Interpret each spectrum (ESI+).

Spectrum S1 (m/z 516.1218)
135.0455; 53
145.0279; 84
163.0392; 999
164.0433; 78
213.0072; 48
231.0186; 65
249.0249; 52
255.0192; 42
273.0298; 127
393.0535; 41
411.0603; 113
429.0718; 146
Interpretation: Best formula C16H23F2N5O10S as [M+H]+; not identified further. Retention 131 s.
Peaks:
- 135.0455 C5H8FO3+
- 145.0279 C9H5O2+
- 393.0535 C9H15F2N4O9S+
- 429.0718 C12H18FN4O10S+ loss of C4H6FN

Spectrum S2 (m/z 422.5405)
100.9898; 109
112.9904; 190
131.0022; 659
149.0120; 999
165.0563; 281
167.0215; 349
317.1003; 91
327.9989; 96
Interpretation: No confident match or formula. Retention 115 s.

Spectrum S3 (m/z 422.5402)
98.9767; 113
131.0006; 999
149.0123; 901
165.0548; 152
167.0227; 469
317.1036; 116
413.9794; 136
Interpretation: Not annotated. Retention 116 s.

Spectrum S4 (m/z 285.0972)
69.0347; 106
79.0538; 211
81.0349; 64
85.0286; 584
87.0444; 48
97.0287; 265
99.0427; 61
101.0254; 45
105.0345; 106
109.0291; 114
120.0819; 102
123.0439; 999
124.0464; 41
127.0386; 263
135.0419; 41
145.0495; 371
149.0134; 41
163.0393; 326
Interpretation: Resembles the [M+H]+ spectrum of 4,6-O-Benzylidene-D-glucopyranose (OC1OC2COC(c3ccccc3)OC2C(O)C1O, m/z 269.1020); the precursor differs by +O. That gives C13H16O7 ([M+H]+). The formula is firmer than the structure. Retention 132 s.
Peaks:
- 79.0538 C6H7+
- 85.0286 C4H5O2+
- 97.0287 C5H5O2+
- 123.0439 C7H7O2+
- 127.0386 C6H7O3+
- 145.0495 C6H9O4+

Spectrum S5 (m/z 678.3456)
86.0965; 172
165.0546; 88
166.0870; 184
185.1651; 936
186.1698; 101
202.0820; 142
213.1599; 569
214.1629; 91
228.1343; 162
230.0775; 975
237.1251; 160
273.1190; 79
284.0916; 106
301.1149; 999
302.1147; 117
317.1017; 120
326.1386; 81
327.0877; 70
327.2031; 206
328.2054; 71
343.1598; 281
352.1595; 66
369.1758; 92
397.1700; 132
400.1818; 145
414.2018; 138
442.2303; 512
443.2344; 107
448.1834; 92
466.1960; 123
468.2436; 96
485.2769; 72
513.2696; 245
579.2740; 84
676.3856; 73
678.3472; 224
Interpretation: Ion C31H48N7O10+, likely [M+H]+ of C31H47N7O10; structure open. (p = 0.92). Retention 190 s.
Peaks:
- 86.0965 C5H12N+
- 165.0546 C9H9O3+
- 166.0870 C9H12NO2+
- 185.1651 C10H21N2O+
- 202.0820 C7H12N3O4+
- 213.1599 C11H21N2O2+
- 228.1343 C10H18N3O3+
- 230.0775 C8H12N3O5+
- 284.0916 C16H14NO4+
- 301.1149 C11H17N4O6+
- 317.1017 C17H17O6+
- 326.1386 C19H20NO4+
- 343.1598 C13H27O10+
- 352.1595 C14H26NO9+
- 400.1818 C16H26N5O7+
- 414.2018 C22H28N3O5+
- 442.2303 C19H32N5O7+
- 448.1834 C20H26N5O7+
- 466.1960 C22H30N2O9+•
- 678.3472 precursor

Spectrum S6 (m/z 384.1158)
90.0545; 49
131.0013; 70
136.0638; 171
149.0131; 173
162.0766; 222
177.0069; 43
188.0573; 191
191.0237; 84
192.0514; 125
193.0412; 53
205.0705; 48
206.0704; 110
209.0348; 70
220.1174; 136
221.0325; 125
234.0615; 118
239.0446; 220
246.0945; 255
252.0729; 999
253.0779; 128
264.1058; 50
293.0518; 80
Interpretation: C14H17N5O8, [M+H]+: S-N6-succinyladenosine or an isomer (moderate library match). O1C(CO)C(O)C(O)C1n1cnc2c(NC(CC(=O)O)C(=O)O)ncnc21. Retention 41 s.
Peaks:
- 136.0638 C7H8N2O+•
- 188.0573 C8H6N5O+
- 206.0704 C13H8N3+
- 252.0729 C9H10N5O4+

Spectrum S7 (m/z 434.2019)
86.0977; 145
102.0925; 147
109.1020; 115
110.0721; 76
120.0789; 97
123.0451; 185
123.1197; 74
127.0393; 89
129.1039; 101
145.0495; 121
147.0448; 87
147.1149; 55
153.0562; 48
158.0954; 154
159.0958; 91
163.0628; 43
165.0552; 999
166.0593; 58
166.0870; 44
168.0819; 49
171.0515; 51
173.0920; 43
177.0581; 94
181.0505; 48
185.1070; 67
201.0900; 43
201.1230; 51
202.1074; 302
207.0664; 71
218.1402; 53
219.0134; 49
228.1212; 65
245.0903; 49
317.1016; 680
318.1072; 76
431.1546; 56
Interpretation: Composition C19H32NO10+; not identified further. (p = 0.94). Retention 174 s.
Peaks:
- 109.1020 C8H13+
- 123.0451 C7H7O2+
- 127.0393 C6H7O3+
- 145.0495 C6H9O4+
- 147.0448 C9H7O2+
- 165.0552 C9H9O3+
- 166.0870 C9H12NO2+
- 181.0505 C9H9O4+
- 202.1074 C9H16NO4+
- 219.0134 C7H7O8+
- 317.1016 C17H17O6+

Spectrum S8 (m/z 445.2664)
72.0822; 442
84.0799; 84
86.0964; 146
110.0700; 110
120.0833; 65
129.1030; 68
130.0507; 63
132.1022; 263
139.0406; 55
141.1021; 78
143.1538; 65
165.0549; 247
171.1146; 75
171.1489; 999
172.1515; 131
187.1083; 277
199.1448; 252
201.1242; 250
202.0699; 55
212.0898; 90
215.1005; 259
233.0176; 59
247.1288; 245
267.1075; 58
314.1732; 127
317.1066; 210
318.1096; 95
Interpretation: Ion C20H37N4O7+, likely [M+H]+ of C20H36N4O7; structure open. (p = 0.96). Retention 180 s.
Peaks:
- 84.0799 C5H10N+
- 86.0964 C5H12N+
- 129.1030 C6H13N2O+
- 130.0507 C5H8NO3+
- 132.1022 C6H14NO2+
- 141.1021 C7H13N2O+
- 143.1538 C8H19N2+
- 165.0549 C9H9O3+
- 171.1489 C9H19N2O+
- 187.1083 C8H15N2O3+
- 199.1448 C10H19N2O2+
- 201.1242 C9H17N2O3+
- 247.1288 C10H19N2O5+
Ranked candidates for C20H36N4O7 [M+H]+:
- CC(C)CC(NC(=O)C(CC(=O)O)NC(=O)C(NC(=O)C(N)C(C)C)C(C)C)C(=O)O (in silico) 16%
- CCC(C)C(NC(=O)C(CC(=O)O)NC(=O)C(NC(=O)C(N)C(C)C)C(C)C)C(=O)O (in silico) 5%
- none of these 79%

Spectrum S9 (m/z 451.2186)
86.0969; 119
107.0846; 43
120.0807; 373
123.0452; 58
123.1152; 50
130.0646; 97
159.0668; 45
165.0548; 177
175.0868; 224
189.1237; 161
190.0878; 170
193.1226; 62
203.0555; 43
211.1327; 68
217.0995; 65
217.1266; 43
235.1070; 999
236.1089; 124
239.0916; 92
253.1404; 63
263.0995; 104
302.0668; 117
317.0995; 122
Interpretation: Ion C21H31N4O7+, likely [M+H]+ of C21H30N4O7; structure open. (p = 0.96). Retention 184 s.
Peaks:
- 86.0969 C5H12N+
- 120.0807 C8H10N+
- 130.0646 C9H8N+
- 159.0668 C8H7N4+
- 165.0548 C9H9O3+
- 175.0868 C10H11N2O+
- 189.1237 C8H17N2O3+
- 193.1226 C12H17O2+
- 203.0555 C8H11O6+
- 211.1327 C12H19O3+
- 235.1070 C12H15N2O3+
- 239.0916 C12H15O5+
- 253.1404 C9H21N2O6+
- 263.0995 C8H15N4O6+
- 317.0995 C15H15N3O5+•
Ranked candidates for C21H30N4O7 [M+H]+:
- CC(C)CC(NC(=O)C(Cc1ccccc1)NC(=O)C(N)CC(=O)O)C(=O)NCC(=O)O (in silico) 8%
- CCC(C)C(NC(=O)C(Cc1ccccc1)NC(=O)C(N)CC(=O)O)C(=O)NCC(=O)O (in silico) 4%
- none of these 88%

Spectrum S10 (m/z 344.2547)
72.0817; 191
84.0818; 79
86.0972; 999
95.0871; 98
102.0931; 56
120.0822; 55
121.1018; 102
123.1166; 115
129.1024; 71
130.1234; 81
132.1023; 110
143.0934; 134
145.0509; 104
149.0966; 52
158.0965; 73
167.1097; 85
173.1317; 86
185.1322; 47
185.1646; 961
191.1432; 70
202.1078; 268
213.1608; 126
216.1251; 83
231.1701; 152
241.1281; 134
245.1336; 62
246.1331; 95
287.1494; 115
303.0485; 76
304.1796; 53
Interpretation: Ion C17H34N3O4+, likely [M+H]+ of C17H33N3O4; structure open. Class: Polypeptides. (p = 0.95). Retention 198 s.
Peaks:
- 72.0817 C4H10N+
- 86.0972 C5H12N+
- 121.1018 C9H13+
- 123.1166 C9H15+
- 129.1024 C6H13N2O+
- 130.1234 C7H16NO+
- 132.1023 C6H14NO2+
- 149.0966 C10H13O+
- 158.0965 C11H12N+
- 173.1317 C13H17+
- 185.1322 C14H17+
- 185.1646 C10H21N2O+
- 202.1078 C9H16NO4+
- 213.1608 C11H21N2O2+
- 231.1701 C11H23N2O3+

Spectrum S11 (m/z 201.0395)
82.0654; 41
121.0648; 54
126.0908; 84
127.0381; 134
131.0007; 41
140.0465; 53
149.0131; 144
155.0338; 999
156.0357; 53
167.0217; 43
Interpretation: Ion C8H9O6+, likely [M+H]+ of C8H8O6; structure open. (p = 0.97). Retention 59 s.
Peaks:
- 127.0381 C6H7O3+ loss of C2H2O3
- 155.0338 C7H7O4+ loss of CH2O2
Ranked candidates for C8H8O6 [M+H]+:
- Cc1cc(=O)c(O)c(C(O)C(=O)O)o1 (in silico) 7%
- none of these 93%

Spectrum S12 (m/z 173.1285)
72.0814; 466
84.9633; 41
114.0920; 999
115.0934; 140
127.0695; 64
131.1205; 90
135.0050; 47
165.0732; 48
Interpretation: Ion C8H17N2O2+, likely [M+H]+ of C8H16N2O2; structure open. (p = 0.96). Retention 28 s.
Peaks:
- 72.0814 C4H10N+
- 114.0920 C6H12NO+ loss of C2H5NO
Ranked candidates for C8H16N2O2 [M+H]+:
- N-(4-acetamidobutyl)acetamide, CC(=O)NCCCCNC(C)=O 26%
- none of these 74%

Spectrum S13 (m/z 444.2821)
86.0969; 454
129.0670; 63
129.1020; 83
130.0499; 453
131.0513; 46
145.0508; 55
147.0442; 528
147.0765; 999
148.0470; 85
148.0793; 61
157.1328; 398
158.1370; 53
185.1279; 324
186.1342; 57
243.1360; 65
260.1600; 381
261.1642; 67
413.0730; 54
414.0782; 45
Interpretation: Ion C20H38N5O6+, likely [M+H]+ of C20H37N5O6; structure open. (p = 0.96). Retention 162 s.
Peaks:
- 86.0969 C5H12N+
- 129.1020 C6H13N2O+
- 130.0499 C5H8NO3+
- 145.0508 C7H5N4+
- 147.0442 C9H7O2+
- 147.0765 C5H11N2O3+
- 157.1328 C8H17N2O+
- 185.1279 C9H17N2O2+
- 260.1600 C11H22N3O4+

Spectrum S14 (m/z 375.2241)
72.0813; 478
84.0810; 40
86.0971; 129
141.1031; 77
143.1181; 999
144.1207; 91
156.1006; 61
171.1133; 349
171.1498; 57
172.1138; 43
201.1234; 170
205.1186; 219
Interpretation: Ion C16H31N4O6+, likely [M+H]+ of C16H30N4O6; structure open. (p = 0.95). Retention 35 s.
Peaks:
- 72.0813 C4H10N+
- 84.0810 C5H10N+
- 86.0971 C5H12N+
- 141.1031 C7H13N2O+
- 143.1181 C7H15N2O+
- 171.1133 C8H15N2O2+
- 171.1498 C9H19N2O+
- 201.1234 C9H17N2O3+
- 205.1186 C8H17N2O4+

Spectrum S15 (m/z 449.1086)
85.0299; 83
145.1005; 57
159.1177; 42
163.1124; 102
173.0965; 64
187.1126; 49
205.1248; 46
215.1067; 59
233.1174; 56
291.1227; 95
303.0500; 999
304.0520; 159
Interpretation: Composition C21H21O11+; not identified further. (p = 1.00). Retention 212 s.
Peaks:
- 145.1005 C11H13+
- 159.1177 C12H15+
- 163.1124 C11H15O+
- 173.0965 C12H13O+
- 187.1126 C13H15O+
- 215.1067 C14H15O2+
- 233.1174 C14H17O3+
- 303.0500 C15H11O7+

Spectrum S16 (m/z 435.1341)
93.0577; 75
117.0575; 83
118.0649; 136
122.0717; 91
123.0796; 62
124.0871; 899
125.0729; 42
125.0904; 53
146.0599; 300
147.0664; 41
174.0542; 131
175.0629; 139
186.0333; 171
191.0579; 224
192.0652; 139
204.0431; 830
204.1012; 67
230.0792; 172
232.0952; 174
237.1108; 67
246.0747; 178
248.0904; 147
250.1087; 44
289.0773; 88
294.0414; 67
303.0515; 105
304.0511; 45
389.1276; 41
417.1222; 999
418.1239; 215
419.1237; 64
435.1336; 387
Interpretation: Ion C19H23N4O6S+, likely [M+H]+ of C19H22N4O6S; structure open. (p = 0.94). Retention 202 s.
Peaks:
- 118.0649 C8H8N+
- 122.0717 C6H8N3+
- 123.0796 C8H11O+
- 124.0871 C6H10N3+
- 146.0599 C9H8NO+
- 147.0664 C7H7N4+
- 174.0542 C10H8NO2+
- 175.0629 C10H9NO2+•
- 191.0579 C10H9NO3+•
- 192.0652 C10H10NO3+
- 204.1012 C12H14NO2+
- 248.0904 C11H12N4O3+•
- 250.1087 C13H16NO4+
- 389.1276 C18H21N4O4S+ loss of CH2O2
- 417.1222 C19H21N4O5S+ loss of H2O
- 435.1336 precursor

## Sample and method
Sample origin: Malus domestica
Instrument: maXis
Preparation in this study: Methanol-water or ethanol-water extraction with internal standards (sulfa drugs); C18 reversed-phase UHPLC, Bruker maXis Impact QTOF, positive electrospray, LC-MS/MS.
Strain: Newtown Pippin
Material: apple cider
Repository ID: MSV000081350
